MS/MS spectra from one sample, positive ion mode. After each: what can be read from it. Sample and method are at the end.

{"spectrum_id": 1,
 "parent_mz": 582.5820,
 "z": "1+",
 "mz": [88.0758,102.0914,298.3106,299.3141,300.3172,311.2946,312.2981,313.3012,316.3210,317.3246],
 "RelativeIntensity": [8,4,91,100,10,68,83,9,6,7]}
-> Unassigned. Retention 619 s. Collision energy 35.

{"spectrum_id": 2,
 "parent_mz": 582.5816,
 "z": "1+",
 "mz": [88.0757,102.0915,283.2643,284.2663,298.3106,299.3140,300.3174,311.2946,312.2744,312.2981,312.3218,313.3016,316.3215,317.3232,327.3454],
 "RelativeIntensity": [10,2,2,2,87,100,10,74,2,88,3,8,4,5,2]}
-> Not annotated. Retention 623 s. Collision energy 35.

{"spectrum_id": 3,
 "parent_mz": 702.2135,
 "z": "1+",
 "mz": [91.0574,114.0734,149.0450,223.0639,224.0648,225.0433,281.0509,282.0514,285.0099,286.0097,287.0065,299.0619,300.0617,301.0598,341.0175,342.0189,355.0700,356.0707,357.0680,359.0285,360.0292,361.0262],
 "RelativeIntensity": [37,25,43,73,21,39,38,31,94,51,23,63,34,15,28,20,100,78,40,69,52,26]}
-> Not annotated. Retention 632 s. Collision energy 35.

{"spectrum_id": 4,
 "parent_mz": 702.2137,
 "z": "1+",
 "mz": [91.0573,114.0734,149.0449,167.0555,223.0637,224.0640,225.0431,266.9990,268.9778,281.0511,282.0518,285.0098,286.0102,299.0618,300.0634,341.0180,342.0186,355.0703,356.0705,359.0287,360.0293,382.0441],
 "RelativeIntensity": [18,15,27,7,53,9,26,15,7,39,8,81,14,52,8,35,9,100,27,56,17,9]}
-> No confident match or formula. Retention 633 s. Collision energy 35.

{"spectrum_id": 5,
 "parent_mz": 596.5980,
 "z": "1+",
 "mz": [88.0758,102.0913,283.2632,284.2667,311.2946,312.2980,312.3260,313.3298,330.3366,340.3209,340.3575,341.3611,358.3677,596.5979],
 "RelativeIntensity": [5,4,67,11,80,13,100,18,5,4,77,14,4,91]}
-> The ion is C38H78NO3+. Estimated probability 1.00. Retention 636 s. Collision energy 35.
Annotated peaks: 283.2632 = C18H35O2+ | 311.2946 = C20H39O2+ | 312.3260 = C20H42NO+ | 330.3366 = C20H44NO2+ | 340.3575 = C22H46NO+ | 358.3677 = C22H48NO2+ | 596.5979 = C38H78NO3+ precursor

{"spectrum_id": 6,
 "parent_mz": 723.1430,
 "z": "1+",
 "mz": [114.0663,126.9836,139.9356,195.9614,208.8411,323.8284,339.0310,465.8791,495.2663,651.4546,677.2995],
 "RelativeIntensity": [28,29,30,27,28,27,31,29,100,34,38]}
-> No annotation. Retention 640 s. Collision energy 35.

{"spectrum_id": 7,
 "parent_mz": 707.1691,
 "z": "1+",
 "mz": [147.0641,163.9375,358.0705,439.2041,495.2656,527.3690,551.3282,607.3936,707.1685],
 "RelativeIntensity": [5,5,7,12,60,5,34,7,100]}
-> Unassigned. Retention 640 s. Collision energy 35.

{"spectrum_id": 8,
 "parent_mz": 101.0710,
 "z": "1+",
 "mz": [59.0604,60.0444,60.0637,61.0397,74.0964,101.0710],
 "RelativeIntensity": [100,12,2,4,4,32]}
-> The ion is C4H9N2O+. Estimated probability 1.00. Retention 643 s. Collision energy 35.
Annotated peaks: 59.0604 = C2H7N2+ (C2H2O lost) | 60.0444 = C2H6NO+ (C2H3N lost) | 101.0710 = C4H9N2O+ precursor

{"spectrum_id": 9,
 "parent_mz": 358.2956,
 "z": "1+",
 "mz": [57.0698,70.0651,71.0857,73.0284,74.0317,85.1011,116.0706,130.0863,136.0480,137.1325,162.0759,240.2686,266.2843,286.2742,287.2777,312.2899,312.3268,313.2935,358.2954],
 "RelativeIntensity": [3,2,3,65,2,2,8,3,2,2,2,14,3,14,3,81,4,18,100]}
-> Tentative composition C20H40NO4+. Estimated probability 0.51. Retention 643 s. Collision energy 35.
Annotated peaks: 57.0698 = C4H9+ | 71.0857 = C5H11+ | 73.0284 = C3H5O2+ | 116.0706 = C5H10NO2+ | 240.2686 = C16H34N+ | 286.2742 = C17H36NO2+ (C3H4O2 lost) | 312.2899 = C19H38NO2+ (CH2O2 lost) | 358.2954 = C20H40NO4+ precursor

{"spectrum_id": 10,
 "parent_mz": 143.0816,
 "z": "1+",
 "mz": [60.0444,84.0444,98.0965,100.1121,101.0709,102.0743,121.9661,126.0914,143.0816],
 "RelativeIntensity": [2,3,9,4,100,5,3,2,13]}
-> Likely formula C6H10N2O2 ([M+H]+, ion C6H11N2O2+). Estimated probability 0.91. Retention 646 s. Collision energy 35.
Annotated peaks: 101.0709 = C4H9N2O+ (C2H2O lost) | 143.0816 = C6H11N2O2+ precursor
Possible structures for C6H10N2O2 [M+H]+ (probability): N-[(Z)-2-acetamidoethenyl]acetamide, CC(=O)NC=CNC(C)=O, p=22% | CC(=O)N=C(C)NC(C)=O (in silico), p=9% | something else, p=69%

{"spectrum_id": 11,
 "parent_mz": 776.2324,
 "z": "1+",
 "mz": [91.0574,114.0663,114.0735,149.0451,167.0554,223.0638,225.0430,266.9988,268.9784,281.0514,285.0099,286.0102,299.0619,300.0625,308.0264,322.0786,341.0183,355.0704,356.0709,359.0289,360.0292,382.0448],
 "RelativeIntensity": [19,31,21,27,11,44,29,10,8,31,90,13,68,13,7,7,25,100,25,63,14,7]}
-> Not annotated. Retention 659 s. Collision energy 35.

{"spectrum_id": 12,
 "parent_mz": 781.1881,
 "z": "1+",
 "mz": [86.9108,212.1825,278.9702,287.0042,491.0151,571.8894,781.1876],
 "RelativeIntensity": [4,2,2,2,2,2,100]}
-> Unassigned. Retention 661 s. Collision energy 35.

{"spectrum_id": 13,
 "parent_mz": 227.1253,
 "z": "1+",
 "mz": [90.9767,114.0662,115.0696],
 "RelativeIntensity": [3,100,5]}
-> The ion is C8H15N6O2+. Estimated probability 0.98. Retention 667 s. Collision energy 35.
Annotated peaks: 114.0662 = C4H8N3O+

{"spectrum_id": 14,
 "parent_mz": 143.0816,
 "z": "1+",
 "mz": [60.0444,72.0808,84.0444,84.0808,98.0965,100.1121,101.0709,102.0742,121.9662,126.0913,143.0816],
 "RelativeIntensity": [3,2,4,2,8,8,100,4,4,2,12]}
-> Likely formula C6H10N2O2 ([M+H]+, ion C6H11N2O2+). Estimated probability 0.91. Retention 677 s. Collision energy 35.
Annotated peaks: 101.0709 = C4H9N2O+ (C2H2O lost) | 143.0816 = C6H11N2O2+ precursor
Possible structures for C6H10N2O2 [M+H]+ (probability): N-[(Z)-2-acetamidoethenyl]acetamide, CC(=O)NC=CNC(C)=O, p=22% | CC(=O)N=C(C)NC(C)=O (in silico), p=9% | something else, p=69%

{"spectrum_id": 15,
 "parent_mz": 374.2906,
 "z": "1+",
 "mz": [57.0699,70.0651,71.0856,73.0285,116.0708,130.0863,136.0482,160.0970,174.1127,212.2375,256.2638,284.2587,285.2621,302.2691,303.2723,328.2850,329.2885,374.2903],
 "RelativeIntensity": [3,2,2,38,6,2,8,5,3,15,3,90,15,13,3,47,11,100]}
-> Tentative composition C20H40NO5+. Estimated probability 0.74. Retention 681 s. Collision energy 35.
Annotated peaks: 73.0285 = C3H5O2+ | 116.0708 = C5H10NO2+ | 160.0970 = C7H14NO3+ | 212.2375 = C14H30N+ | 284.2587 = C17H34NO2+ (C3H6O3 lost) | 302.2691 = C17H36NO3+ (C3H4O2 lost) | 328.2850 = C19H38NO3+ (CH2O2 lost) | 374.2903 = C20H40NO5+ precursor

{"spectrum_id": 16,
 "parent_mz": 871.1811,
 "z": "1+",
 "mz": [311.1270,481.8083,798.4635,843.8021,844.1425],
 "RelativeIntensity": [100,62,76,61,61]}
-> No confident match or formula. Retention 683 s. Collision energy 35.

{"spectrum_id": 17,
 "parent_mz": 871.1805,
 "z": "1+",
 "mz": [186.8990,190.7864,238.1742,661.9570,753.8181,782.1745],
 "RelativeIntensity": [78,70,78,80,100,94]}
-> Not annotated. Retention 690 s. Collision energy 35.

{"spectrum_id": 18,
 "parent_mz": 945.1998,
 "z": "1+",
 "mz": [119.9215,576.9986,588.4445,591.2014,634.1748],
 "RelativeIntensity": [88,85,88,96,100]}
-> No confident match or formula. Retention 727 s. Collision energy 35.

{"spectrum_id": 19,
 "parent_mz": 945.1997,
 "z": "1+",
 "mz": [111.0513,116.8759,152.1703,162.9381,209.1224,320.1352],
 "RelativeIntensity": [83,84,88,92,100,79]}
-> Unassigned. Retention 728 s. Collision energy 35.

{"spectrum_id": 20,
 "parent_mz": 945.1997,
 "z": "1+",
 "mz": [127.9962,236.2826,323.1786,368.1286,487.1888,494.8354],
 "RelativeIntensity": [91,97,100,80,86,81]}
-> No annotation. Retention 728 s. Collision energy 35.

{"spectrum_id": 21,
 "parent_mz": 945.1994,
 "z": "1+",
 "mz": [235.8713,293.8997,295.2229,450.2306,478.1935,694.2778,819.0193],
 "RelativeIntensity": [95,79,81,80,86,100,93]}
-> Unknown. Retention 729 s. Collision energy 35.

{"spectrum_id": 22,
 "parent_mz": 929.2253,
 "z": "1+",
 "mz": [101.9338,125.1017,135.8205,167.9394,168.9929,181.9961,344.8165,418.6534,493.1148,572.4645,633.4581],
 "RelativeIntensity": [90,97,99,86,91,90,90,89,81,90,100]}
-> Unknown. Retention 731 s. Collision energy 35.

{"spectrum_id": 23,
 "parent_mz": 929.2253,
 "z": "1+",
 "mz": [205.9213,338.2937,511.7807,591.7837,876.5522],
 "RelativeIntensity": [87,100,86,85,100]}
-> Unassigned. Retention 732 s. Collision energy 35.

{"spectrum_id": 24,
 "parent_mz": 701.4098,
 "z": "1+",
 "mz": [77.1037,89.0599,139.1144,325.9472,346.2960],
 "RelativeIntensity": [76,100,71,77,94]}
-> Not annotated. Retention 736 s. Collision energy 35.

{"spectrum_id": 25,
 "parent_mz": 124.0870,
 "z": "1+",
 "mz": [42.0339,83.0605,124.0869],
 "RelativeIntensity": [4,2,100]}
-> The ion is C6H10N3+. Estimated probability 0.98. Retention 746 s. Collision energy 35.
Annotated peaks: 42.0339 = C2H4N+ (C4H6N2 lost) | 83.0605 = C4H7N2+ (C2H3N lost) | 124.0869 = C6H10N3+ precursor

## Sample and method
Mass spectrometer: Thermo Orbitrap Exploris 480
Preparation in this study: Urine mixed 1:1 with acetonitrile, centrifuged, vacuum-dried, redissolved in 2% acetonitrile. Reversed-phase UPLC HSS C18 with Thermo Orbitrap Exploris 480.
Study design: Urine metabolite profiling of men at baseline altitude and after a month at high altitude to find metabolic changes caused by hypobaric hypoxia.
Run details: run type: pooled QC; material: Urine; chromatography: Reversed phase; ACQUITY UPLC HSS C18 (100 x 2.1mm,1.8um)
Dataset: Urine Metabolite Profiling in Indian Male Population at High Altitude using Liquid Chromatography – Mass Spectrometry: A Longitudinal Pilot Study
